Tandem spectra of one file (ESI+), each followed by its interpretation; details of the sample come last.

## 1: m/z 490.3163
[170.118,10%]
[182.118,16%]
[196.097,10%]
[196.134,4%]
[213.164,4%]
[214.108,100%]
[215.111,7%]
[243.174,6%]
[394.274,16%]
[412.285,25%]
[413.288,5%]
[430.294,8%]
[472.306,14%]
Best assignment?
Fragment formulas: 412.285 C26H38NO3+, 394.274 C26H36NO2+, 214.108 C10H16NO4+. Formula only (level 4): ion C28H44NO6+; adduct uncertain. Retention 474 s.

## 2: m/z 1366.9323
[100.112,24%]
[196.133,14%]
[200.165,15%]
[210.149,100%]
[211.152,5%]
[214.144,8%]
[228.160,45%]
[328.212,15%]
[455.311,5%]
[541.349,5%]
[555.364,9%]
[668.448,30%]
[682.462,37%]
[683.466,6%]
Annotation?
Unassigned. Retention 478 s.

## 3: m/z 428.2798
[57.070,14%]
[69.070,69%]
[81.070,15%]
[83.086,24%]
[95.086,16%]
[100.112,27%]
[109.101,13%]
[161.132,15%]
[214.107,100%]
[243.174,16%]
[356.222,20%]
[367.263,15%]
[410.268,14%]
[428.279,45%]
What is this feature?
Assigned ions: 214.107 C10H16NO4+, 100.112 C6H14N+, 69.070 C5H9+. Composition C26H38NO4+; not identified further. Confidence 0.91. Retention 484 s.

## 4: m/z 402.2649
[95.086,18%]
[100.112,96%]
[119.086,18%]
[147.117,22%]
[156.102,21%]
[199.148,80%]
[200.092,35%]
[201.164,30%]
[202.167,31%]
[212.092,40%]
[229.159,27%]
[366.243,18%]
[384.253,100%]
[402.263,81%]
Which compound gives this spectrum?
Main product ions: 384.253 C24H34NO3+, 212.092 C10H14NO4+, 201.164 C15H21+, 200.092 C9H14NO4+, 199.148 C15H19+, 100.112 C6H14N+. C24H36NO4+; most likely C24H35NO4 as [M+H]+. No structure assigned. Confidence 0.93. Retention 484 s.

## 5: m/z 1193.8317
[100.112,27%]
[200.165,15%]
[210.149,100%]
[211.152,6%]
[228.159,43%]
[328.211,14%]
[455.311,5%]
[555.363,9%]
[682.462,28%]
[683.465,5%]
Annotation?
Not annotated. Retention 486 s.

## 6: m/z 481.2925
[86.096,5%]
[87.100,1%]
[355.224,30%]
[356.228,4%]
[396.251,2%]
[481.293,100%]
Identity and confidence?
Not annotated. Retention 488 s.

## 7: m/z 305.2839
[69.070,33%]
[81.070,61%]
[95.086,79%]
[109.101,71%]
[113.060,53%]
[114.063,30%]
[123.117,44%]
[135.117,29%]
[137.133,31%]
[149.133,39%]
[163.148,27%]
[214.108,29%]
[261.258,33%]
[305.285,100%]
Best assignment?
Fragments: 109.101 C8H13+, 95.086 C7H11+. Composition C21H37O+; not identified further. Confidence 0.99. Retention 513 s.
Possible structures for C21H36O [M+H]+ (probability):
C=C1CCC2C(C)(C)CCCC2(C)C1CCC(C)CCC=O 0.15
C=CCCCC(C)(C=CC1CC(C)CCC1C(C)C)CC=O 0.08
C=C1CCC2C(C)(C)CCCC2(C)C1CCC(C)(C)CC=O 0.04
CC1CCC2C(C)(CCC3C(C)(C)CCCC32C)C1CC=O (in silico) 0.03
none of these 0.70

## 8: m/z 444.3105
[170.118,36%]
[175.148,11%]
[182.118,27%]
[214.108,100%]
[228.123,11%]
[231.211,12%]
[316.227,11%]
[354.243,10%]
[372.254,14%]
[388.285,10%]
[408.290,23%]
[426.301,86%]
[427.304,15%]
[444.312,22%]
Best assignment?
Assigned ions: 426.301 C27H40NO3+, 214.108 C10H16NO4+. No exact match. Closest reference: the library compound, CCC(C)c1c(O)c(C(=O)C2C3C(C)CC(C)CC3C=CC2C2(C)OC2C)c(O)n1C ([M+H]+ 430.2952), shifted by +14.0157 (+CH2). So [M+H]+ of C27H41NO4. Reads as one more CH2 (methylated form or homolog). The link is tentative. Retention 514 s.

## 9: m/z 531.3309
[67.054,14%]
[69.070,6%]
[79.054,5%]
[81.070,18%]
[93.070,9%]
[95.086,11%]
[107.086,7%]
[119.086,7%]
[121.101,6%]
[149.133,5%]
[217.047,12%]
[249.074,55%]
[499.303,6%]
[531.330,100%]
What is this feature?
Assigned ions: 249.074 C11H14NaO5+, 217.047 C10H10NaO4+, 81.070 C6H9+, 67.054 C5H7+. C29H48NaO7+; most likely C29H48O7 as [M+Na]+. No structure assigned. Confidence 0.96. Retention 515 s.

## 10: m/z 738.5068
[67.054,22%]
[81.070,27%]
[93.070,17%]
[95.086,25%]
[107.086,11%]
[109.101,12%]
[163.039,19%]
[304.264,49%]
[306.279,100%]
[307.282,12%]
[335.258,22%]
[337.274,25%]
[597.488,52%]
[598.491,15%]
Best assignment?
Peaks explained: 337.274 C21H37O3+, 306.279 C20H36NO+, 304.264 C20H34NO+, 81.070 C6H9+. Lipid: PE 36:5 (C41H72NO8P, [M+H]+). Only the total of carbons and double bonds is known. Retention 517 s.

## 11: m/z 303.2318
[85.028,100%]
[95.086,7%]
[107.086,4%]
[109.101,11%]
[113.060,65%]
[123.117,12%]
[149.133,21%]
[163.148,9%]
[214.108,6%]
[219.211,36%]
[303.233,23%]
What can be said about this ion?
Main product ions: 113.060 C6H9O2+, 85.028 C4H5O2+. Composition C20H31O2+; not identified further. Confidence 0.99. Retention 518 s.

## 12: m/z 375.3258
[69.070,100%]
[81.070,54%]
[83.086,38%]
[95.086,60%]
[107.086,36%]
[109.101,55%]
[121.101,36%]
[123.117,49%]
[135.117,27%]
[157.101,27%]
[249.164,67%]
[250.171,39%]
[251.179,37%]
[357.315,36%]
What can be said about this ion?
Composition C25H43O2+; not identified further. Class: Prenol lipids. Confidence 1.00. Retention 518 s.

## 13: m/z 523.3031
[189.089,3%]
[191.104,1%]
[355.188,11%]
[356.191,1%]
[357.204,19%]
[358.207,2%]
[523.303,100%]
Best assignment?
Fragment formulas: 357.204 C20H30NaO4+, 355.188 C20H28NaO4+, 189.089 C10H14NaO2+. C30H44NaO6+; most likely C30H44O6 as [M+Na]+. No structure assigned. Confidence 0.96. Retention 525 s.

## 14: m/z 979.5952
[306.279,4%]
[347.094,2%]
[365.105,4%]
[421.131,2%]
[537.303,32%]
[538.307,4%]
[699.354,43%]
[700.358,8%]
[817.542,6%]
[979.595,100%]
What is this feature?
Not annotated. Retention 538 s.

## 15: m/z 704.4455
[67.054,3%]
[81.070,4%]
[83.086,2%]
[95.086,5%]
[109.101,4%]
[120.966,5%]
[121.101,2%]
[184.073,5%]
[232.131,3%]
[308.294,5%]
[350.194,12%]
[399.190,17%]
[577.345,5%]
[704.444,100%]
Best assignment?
Assigned ions: 577.345 C29H50N2NaO8+, 399.190 C20H28N2NaO5+, 308.294 C20H38NO+, 184.073 C10H11NNaO+. Formula only (level 4): C36H63N3O9, [M+Na]+. Retention 540 s.

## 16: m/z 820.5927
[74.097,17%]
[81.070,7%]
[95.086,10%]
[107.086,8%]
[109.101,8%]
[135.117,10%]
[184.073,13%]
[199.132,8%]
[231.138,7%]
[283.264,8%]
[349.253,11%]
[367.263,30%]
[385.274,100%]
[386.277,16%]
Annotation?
Fragments: 385.274 C25H37O3+, 367.263 C25H35O2+. C47H82NO10+; most likely C47H78O10 as [M+NH4]+. No structure assigned. Confidence 0.92. Retention 549 s.

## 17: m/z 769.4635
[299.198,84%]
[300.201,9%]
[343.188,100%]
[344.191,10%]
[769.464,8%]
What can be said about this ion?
Unassigned. Retention 551 s.

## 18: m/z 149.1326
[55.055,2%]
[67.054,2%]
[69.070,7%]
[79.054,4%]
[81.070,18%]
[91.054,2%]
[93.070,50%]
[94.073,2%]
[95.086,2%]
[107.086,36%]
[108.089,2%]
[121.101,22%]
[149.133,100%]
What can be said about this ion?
Assigned ions: 107.086 C8H11+, 93.070 C7H9+. Composition C11H17+; not identified further. Confidence 1.00. Retention 552 s.

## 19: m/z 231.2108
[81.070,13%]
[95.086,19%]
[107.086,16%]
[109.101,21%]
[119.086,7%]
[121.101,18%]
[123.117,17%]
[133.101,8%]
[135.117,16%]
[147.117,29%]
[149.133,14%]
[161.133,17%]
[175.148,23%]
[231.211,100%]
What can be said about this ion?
Fragments: 175.148 C13H19+, 161.133 C12H17+, 147.117 C11H15+, 123.117 C9H15+, 109.101 C8H13+, 95.086 C7H11+. Composition C17H27+; not identified further. Confidence 1.00. Retention 552 s.

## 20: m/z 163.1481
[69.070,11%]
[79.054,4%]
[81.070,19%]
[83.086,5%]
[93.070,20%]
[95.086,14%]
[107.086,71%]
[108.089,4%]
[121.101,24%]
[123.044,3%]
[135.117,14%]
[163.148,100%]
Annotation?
Assigned ions: 135.117 C10H15+, 107.086 C8H11+, 95.086 C7H11+, 93.070 C7H9+, 81.070 C6H9+, 69.070 C5H9+. Composition C12H19+; not identified further. Confidence 1.00. Retention 553 s.

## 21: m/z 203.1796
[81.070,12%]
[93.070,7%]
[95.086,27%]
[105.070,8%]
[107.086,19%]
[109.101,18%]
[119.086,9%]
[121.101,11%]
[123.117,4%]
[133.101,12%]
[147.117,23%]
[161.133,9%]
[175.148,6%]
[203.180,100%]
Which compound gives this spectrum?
Peaks explained: 147.117 C11H15+, 95.086 C7H11+. Composition C15H23+; not identified further. Confidence 1.00. Retention 553 s.

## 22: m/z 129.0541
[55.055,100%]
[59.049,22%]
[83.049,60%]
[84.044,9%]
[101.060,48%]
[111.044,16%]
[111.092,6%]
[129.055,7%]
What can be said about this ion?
Peaks explained: 83.049 C5H7O+, 55.055 C4H7+. Composition C6H9O3+; not identified further. Class: Lactones. Confidence 1.00. Retention 554 s.

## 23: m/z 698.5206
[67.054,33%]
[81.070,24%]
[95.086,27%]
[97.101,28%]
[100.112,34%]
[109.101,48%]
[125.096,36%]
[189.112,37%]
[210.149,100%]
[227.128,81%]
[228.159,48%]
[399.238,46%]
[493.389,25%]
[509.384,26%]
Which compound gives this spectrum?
Main product ions: 228.159 C12H22NO3+, 227.128 C12H19O4+, 210.149 C12H20NO2+, 109.101 C8H13+. Composition C39H72NO9+; not identified further. Class: Glycerolipids. Confidence 0.98. Retention 572 s.

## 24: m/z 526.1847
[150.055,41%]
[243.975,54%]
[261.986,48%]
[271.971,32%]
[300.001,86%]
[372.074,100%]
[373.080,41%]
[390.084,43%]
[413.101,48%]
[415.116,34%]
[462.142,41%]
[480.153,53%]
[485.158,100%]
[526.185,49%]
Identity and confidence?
No annotation. Retention 579 s.

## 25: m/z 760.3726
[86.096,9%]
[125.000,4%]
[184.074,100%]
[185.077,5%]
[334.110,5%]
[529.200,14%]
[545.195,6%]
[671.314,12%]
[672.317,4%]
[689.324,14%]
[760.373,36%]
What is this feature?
No confident match or formula. Retention 593 s.

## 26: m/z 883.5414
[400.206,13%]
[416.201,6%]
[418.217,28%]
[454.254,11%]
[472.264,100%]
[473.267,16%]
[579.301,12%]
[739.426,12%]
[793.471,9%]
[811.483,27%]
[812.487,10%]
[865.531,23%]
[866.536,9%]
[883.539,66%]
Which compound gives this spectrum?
No annotation. Retention 615 s.

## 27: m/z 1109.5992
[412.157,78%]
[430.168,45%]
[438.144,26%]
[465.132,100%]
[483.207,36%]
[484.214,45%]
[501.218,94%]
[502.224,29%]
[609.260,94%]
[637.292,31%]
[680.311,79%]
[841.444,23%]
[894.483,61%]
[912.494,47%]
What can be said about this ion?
Unassigned. Retention 629 s.

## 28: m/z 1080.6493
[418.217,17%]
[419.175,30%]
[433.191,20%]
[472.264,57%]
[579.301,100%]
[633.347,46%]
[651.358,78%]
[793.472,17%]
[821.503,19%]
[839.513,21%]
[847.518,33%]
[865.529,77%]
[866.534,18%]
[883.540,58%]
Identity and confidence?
No confident match or formula. Retention 632 s.

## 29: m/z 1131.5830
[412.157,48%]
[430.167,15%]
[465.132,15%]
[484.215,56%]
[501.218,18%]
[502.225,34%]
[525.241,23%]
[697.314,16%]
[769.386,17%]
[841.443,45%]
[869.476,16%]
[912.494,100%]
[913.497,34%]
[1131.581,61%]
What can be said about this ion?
No confident match or formula. Retention 653 s.

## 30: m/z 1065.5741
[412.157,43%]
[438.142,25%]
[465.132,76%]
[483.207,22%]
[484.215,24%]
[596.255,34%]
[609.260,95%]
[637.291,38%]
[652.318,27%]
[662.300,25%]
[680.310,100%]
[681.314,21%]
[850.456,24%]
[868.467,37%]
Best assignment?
Unknown. Retention 658 s.

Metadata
Species: Alternaria
Mass spectrometer: Q Exactive
Method: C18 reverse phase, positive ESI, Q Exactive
Material: fungal culture extract
Extract: ethyl acetate
Time: 3 weeks
Dataset: Chemical and Genetic Fungal Diversity
Keywords: LCMS, ALTERNARIA
